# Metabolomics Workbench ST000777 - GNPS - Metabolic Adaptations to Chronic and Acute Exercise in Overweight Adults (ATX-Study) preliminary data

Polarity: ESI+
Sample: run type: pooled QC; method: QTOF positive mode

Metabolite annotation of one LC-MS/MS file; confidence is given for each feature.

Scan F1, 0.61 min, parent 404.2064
93.070	4
105.070	31	C8H9+
121.065	21	C8H9O+
147.067	4	C6H11O4+
267.124	13	C14H19O5+
281.104	4
387.180	100	C22H27O6+
404.209	28	C22H30NO6+ precursor
Call: Ion C22H30NO6+, likely [M+NH4]+ of C22H26O6; structure open. Estimated probability 0.99.
Structure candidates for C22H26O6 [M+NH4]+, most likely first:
  Cc1ccc(C2OC3COC(c4ccc(C)cc4)OC3C(C(O)CO)O2)cc1 47%
  Cc1cccc(C2OC3COC(c4cccc(C)c4)OC3C(C(O)CO)O2)c1 6%
  Cc1ccccc1C1OC2COC(c3ccccc3C)OC2C(C(O)CO)O1 5%
  Cc1ccc(C2OCC(C3OC(c4ccc(C)cc4)OC3C(O)CO)O2)cc1 4%
  other 38%

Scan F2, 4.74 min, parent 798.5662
184.074	22	C5H15NO4P+
391.283	10
780.555	82	C44H79NO8P+
798.566	100	C44H81NO9P+ precursor
Call: Ion C44H81NO9P+, likely [M+H]+ of C44H80NO9P; structure open. Class: Glycerophospholipids. Estimated probability 0.91.

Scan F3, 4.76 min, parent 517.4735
81.070	1	C6H9+
84.081	1	C5H10N+
123.118	4	C9H15+
323.233	1
345.330	1
361.303	2
378.326	2	C23H42N2O2+•
444.384	10	C29H50NO2+
444.417	1
500.445	2	C33H58NO2+
517.472	100	C33H61N2O2+ precursor
Call: Ion C33H61N2O2+; neutral C33H60N2O2, RDBE 5; structure open.
